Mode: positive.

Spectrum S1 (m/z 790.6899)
strong (>30%): 519.4412 [C33H59O4+] 547.4702 [C35H63O4+] 605.5482 [C39H73O4+ (loss of C10H19NO2)] 790.6912 [C49H92NO6+ precursor]
weak (<5%): 491.4093 [C31H55O4+] 493.4265 [C31H57O4+] 521.4540 [C33H61O4+] 545.4534 [C35H61O4+] 575.5007 [C37H67O4+] 773.6602 [C49H89O6+ (loss of NH3)]
ID: Lipid: TG 46:3 (C49H88O6, [M+NH4]+). Only the total of carbons and double bonds is known. Elutes at 9.6 min.

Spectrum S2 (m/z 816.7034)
strong (>30%): 816.7076 [C51H94NO6+ precursor]
medium (5-30%): 545.4539 [C35H61O4+] 547.4719 [C35H63O4+] 573.4884 [C37H65O4+] 799.6816 [C51H91O6+ (loss of NH3)]
weak (<5%): 184.0726 235.2052 311.2604 517.4304 519.4393 [C33H59O4+] 519.4607 [C30H63O6+] 521.4572 [C33H61O4+] 543.4363 549.4896 [C35H65O4+] 571.4720 [C37H63O4+] 575.5045 [C37H67O4+] 599.4986 631.5710 781.6706 [C51H89O5+ (loss of H2O + NH3)]
ID: triacylglycerol; TG 48:4; C51H90O6; [M+NH4]+. Sum composition; the individual chains are not resolved. Elutes at 9.7 min.

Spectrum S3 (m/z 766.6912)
strong (>30%): 493.4257 [C31H57O4+] 495.4412 [C31H59O4+] 521.4568 [C33H61O4+] 549.4888 [C35H65O4+] 766.6923 [C47H92NO6+ precursor]
medium (5-30%): 467.4095 [C29H55O4+] 523.4734 [C33H63O4+]
weak (<5%): 577.5178 749.6626
ID: Lipid: TG 44:1 (C47H88O6, [M+NH4]+). Only the total of carbons and double bonds is known. Elutes at 9.8 min.

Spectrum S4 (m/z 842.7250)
strong (>30%): 842.7208 [C53H96NO6+ precursor]
medium (5-30%): 521.4553 [C33H61O4+] 523.4709 [C33H63O4+] 569.4538 [C37H61O4+] 571.4713 [C37H63O4+] 597.4858 [C39H65O4+] 825.6963 [C53H93O6+ (loss of NH3)]
weak (<5%): 201.1628 [C15H21+] 203.1785 [C15H23+] 267.2087 269.2253 [C20H29+] 285.2325 287.2368 [C20H31O+] 311.2582 [C19H35O3+] 313.2710 495.4398 [C31H59O4+] 543.4390 [C35H59O4+] 549.4883 575.5024 [C37H67O4+] 577.5184 599.4984 625.5195
ID: [M+NH4]+ of TG 50:5, C53H92O6 (rule-based lipid annotation). Elutes at 9.8 min.

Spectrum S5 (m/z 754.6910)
strong (>30%): 495.4388 [C31H59O4+] 509.4567 [C32H61O4+] 754.6915 [C46H92NO6+ precursor]
medium (5-30%): 481.4247 [C30H57O4+] 523.4755 537.4897 [C34H65O4+]
weak (<5%): 551.5044 [C35H67O4+]
ID: Lipid: TG 43:0 (C46H88O6, [M+NH4]+). Elutes at 9.9 min.

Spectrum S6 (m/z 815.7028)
strong (>30%): 815.6915 [C47H96N2O6P+ precursor]
medium (5-30%): 184.0726 [C5H15NO4P+] 630.5458
weak (<5%): 185.0715 198.0956 551.4982 575.5023 629.5533 631.5555 [C36H76N2O4P+ (loss of C11H20O2)] 746.4982 746.5156 755.7568 762.5330 764.5112 783.7840 797.5992 797.8026 798.7596
ID: Level 3: SM 42:1;O2 | C47H95N2O6P | [M+H]+. Elutes at 9.9 min.

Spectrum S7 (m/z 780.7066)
strong (>30%): 780.7097 [C48H94NO6+ precursor]
medium (5-30%): 507.4421 [C32H59O4+] 509.4547 [C32H61O4+] 521.4572 [C33H61O4+] 523.4707 [C33H63O4+] 535.4707 [C34H63O4+] 537.4849 [C34H65O4+] 551.5051 [C35H67O4+]
weak (<5%): 481.4300 495.4416 [C31H59O4+] 549.4920 563.5096 745.6317 762.7829 763.6794
ID: [M+NH4]+ of TG 45:1, C48H90O6 (rule-based lipid annotation). Sum composition; the individual chains are not resolved. Elutes at 10.0 min.

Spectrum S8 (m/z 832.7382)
strong (>30%): 547.4729 [C35H63O4+] 561.4883 [C36H65O4+] 575.5042 [C37H67O4+] 832.7393 [C52H98NO6+ precursor]
medium (5-30%): 533.4576 [C34H61O4+] 535.4720 [C34H63O4+] 573.4872 [C37H65O4+] 815.7145 [C52H95O6+ (loss of NH3)]
weak (<5%): 559.4756 589.5168
ID: Lipid: TG 49:3 (C52H94O6, [M+NH4]+). Only the total of carbons and double bonds is known. Elutes at 10.0 min.

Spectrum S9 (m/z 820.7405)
strong (>30%): 521.4547 [C33H61O4+] 547.4695 [C35H63O4+] 549.4854 [C35H65O4+] 575.5012 [C37H67O4+] 820.7368 [C51H98NO6+ precursor]
medium (5-30%): 237.2205 [C16H29O+] 550.4841 [C34H64NO4+] 550.8394 551.0219 551.3752 577.5178 [C37H69O4+] 803.7130 [C51H95O6+ (loss of NH3)] 818.1200
weak (<5%): 239.2365 311.2579 [C19H35O3+] 313.2739
ID: triacylglycerol; TG 48:2; C51H94O6; [M+NH4]+. Only the total of carbons and double bonds is known. Elutes at 10.1 min.

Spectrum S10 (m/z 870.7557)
strong (>30%): 549.4859 [C35H65O4+] 597.4862 [C39H65O4+] 599.5013 [C39H67O4+] 853.7274 [C55H97O6+ (loss of NH3)] 870.7526 [C55H100NO6+ precursor]
medium (5-30%): 203.1787 [C15H23+] 269.2260 [C20H29+] 287.2364 [C20H31O+] 311.2580 [C19H35O3+] 313.2701 523.4713 [C33H63O4+] 571.4705 [C37H63O4+] 625.5185 [C41H69O4+]
weak (<5%): 285.2415 835.7182 867.9703
ID: Lipid: TG 52:5 (C55H96O6, [M+NH4]+). Sum composition; the individual chains are not resolved. Elutes at 10.1 min.

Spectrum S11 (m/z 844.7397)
strong (>30%): 523.4722 [C33H63O4+] 844.7382 [C53H98NO6+ precursor]
medium (5-30%): 287.2371 [C20H31O+] 571.4717 [C37H63O4+] 577.5204 [C37H69O4+] 599.5023 [C39H67O4+] 827.7067 [C53H95O6+ (loss of NH3)]
weak (<5%): 203.1781 [C15H23+] 269.2256 [C20H29+] 285.2439 [C17H33O3+] 313.2723 [C19H37O3+] 545.4556 [C35H61O4+]
ID: [M+NH4]+ of TG 50:4, C53H94O6 (rule-based lipid annotation). Only the total of carbons and double bonds is known. Elutes at 10.1 min.

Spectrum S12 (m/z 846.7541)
strong (>30%): 547.4711 [C35H63O4+] 575.5024 [C37H67O4+] 846.7548 [C53H100NO6+ precursor]
medium (5-30%): 237.2215 [C16H29O+] 549.4896 [C35H65O4+] 573.4874 [C37H65O4+] 577.4364 601.5203 [C39H69O4+] 603.5364 [C39H71O4+] 829.7291 [C53H97O6+ (loss of NH3)]
weak (<5%): 265.2530 311.2589 [C19H35O3+] 339.2903 576.5089 844.0543
ID: triacylglycerol; TG 50:3; C53H96O6; [M+NH4]+. Elutes at 10.1 min.

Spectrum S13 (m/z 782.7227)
strong (>30%): 509.4554 [C32H61O4+] 523.4716 [C33H63O4+] 537.4874 [C34H65O4+] 782.7209 [C48H96NO6+ precursor]
medium (5-30%): 551.5016 [C35H67O4+]
ID: triacylglycerol; TG 45:0; C48H92O6; [M+NH4]+. Elutes at 10.2 min.

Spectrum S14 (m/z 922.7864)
strong (>30%): 922.7828 [C59H104NO6+ precursor]
medium (5-30%): 339.2894 [C21H39O3+] 575.5032 [C37H67O4+] 577.5182 [C37H69O4+] 601.5182 [C39H69O4+] 603.5342 [C39H71O4+] 623.5028 [C41H67O4+] 625.5183 [C41H69O4+] 649.5197 [C43H69O4+] 651.5342 [C43H71O4+] 905.7582 [C59H101O6+ (loss of NH3)]
weak (<5%): 201.1637 [C15H21+] 203.1793 265.2529 [C18H33O+] 267.2113 [C20H27+] 269.2262 [C20H29+] 285.2215 [C20H29O+] 287.2370 [C20H31O+] 311.2400 313.2625 337.2735 549.4857 [C35H65O4+] 599.5004 [C39H67O4+] 840.7100 [C53H94NO6+ (loss of C6H10)] 887.7476 [C59H99O5+ (loss of H2O + NH3)] 919.8353
ID: triacylglycerol; TG 56:7; C59H100O6; [M+NH4]+. Elutes at 10.2 min.

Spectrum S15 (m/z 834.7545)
strong (>30%): 535.4703 [C34H63O4+] 549.4858 [C35H65O4+] 561.4860 [C36H65O4+] 563.5012 [C36H67O4+] 575.5014 [C37H67O4+] 577.5176 [C37H69O4+] 834.7515 [C52H100NO6+ precursor]
medium (5-30%): 537.4875 [C34H65O4+] 547.4720 [C35H63O4+] 589.5182 [C38H69O4+] 817.7263 [C52H97O6+ (loss of NH3)]
weak (<5%): 551.5021 832.0865
ID: Lipid: TG 49:2 (C52H96O6, [M+NH4]+). Elutes at 10.2 min.

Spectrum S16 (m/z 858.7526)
strong (>30%): 537.4849 [C34H65O4+] 858.7541 [C54H100NO6+ precursor]
medium (5-30%): 585.4896 [C38H65O4+] 599.4988 841.7256 [C54H97O6+ (loss of NH3)]
weak (<5%): 203.1780 [C15H23+] 269.2248 [C20H29+] 287.2340 299.2571 [C18H35O3+] 313.2737 [C19H37O3+] 551.5010 [C35H67O4+]
ID: Level 3: TG 51:4 | C54H96O6 | [M+NH4]+. Sum composition; the individual chains are not resolved. Elutes at 10.2 min.

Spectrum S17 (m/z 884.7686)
strong (>30%): 563.5029 [C36H67O4+] 611.5565 884.7756 [C56H102NO6+ precursor]
medium (5-30%): 313.2716 [C19H37O3+] 537.5176 551.5019 [C35H67O4+] 599.5021 [C39H67O4+] 625.5329 849.7889 867.7596
weak (<5%): 203.1786 [C15H23+] 239.2361 269.2262 [C20H29+] 287.2361 [C20H31O+] 299.2553 325.2743 387.3111 [C22H43O5+] 565.5232 585.4859 [C38H65O4+] 597.4878 [C39H65O4+] 613.5173 [C40H69O4+] 802.6938 [C50H92NO6+ (loss of C6H10)]
ID: triacylglycerol; TG 53:5; C56H98O6; [M+NH4]+. Only the total of carbons and double bonds is known. Elutes at 10.2 min.

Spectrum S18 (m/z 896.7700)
strong (>30%): 551.5018 [C35H67O4+] 623.5010 [C41H67O4+] 879.7427 [C57H99O6+ (loss of NH3)] 896.7690 [C57H102NO6+ precursor]
medium (5-30%): 239.2364 [C16H31O+] 293.2263 [C22H29+] 311.2370 [C22H31O+] 313.2734 [C19H37O3+] 552.5056
weak (<5%): 227.1787 [C17H23+] 367.2755 893.9065
ID: [M+NH4]+ of TG 54:6, C57H98O6 (rule-based lipid annotation). Elutes at 10.2 min.

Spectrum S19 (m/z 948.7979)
strong (>30%): 603.5339 [C39H71O4+] 649.5190 [C43H69O4+] 948.8010 [C61H106NO6+ precursor]
medium (5-30%): 931.7748 [C61H103O6+ (loss of NH3)]
weak (<5%): 293.2266 311.2372 [C22H31O+] 339.2885 [C21H39O3+] 627.5343 [C41H71O4+]
ID: [M+NH4]+ of TG 58:8, C61H102O6 (rule-based lipid annotation). Elutes at 10.3 min.

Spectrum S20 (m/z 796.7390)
strong (>30%): 523.4697 [C33H63O4+] 551.5005 [C35H67O4+] 796.7358 [C49H98NO6+ precursor]
medium (5-30%): 239.2368 [C16H31O+] 524.4671 [C32H62NO4+] 524.9721 525.3141
weak (<5%): 211.2057 [C14H27O+] 794.1932
ID: Level 3: TG 46:0 | C49H94O6 | [M+NH4]+. Elutes at 10.3 min.

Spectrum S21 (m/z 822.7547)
strong (>30%): 523.4694 [C33H63O4+] 549.4852 [C35H65O4+] 551.5004 [C35H67O4+] 577.5162 [C37H69O4+] 822.7523 [C51H100NO6+ precursor]
medium (5-30%): 239.2363 [C16H31O+] 313.2741 [C19H37O3+] 550.4821 [C34H64NO4+] 550.8410 551.0228 551.2040 805.7291 [C51H97O6+ (loss of NH3)] 820.1301
weak (<5%): 237.2211 547.7388 551.3765 552.4813 552.8575 553.0521
ID: triacylglycerol; TG 48:1; C51H96O6; [M+NH4]+. Elutes at 10.3 min.

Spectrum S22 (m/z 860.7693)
strong (>30%): 561.4869 [C36H65O4+] 860.7697 [C54H102NO6+ precursor]
medium (5-30%): 563.5022 [C36H67O4+] 575.5027 [C37H67O4+] 587.5027 [C38H67O4+] 589.5181 [C38H69O4+] 601.5184 [C39H69O4+] 603.5318 [C39H71O4+] 843.7423 [C54H99O6+ (loss of NH3)]
weak (<5%): 537.4851 [C34H65O4+] 549.4868 [C35H65O4+] 573.4836 577.5181 [C37H69O4+]
ID: [M+NH4]+ of TG 51:3, C54H98O6 (rule-based lipid annotation). Elutes at 10.3 min.

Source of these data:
Source: Mus musculus
Study design: Macrophages from wild type and RAGE knockout mice were left untreated or exposed to BSA control, palmitate plus oleate, or conditioned media from adipocytes treated with BSA or palmitate plus oleate. The study examines how fatty acids and genotype affect macrophage lipid levels, with 4 replicates per group.
Run details: method: QTOF positive mode; treatment: adipocyte conditioned medium, palmitate + oleate; material: macrophages; genotype: wild type
Dataset: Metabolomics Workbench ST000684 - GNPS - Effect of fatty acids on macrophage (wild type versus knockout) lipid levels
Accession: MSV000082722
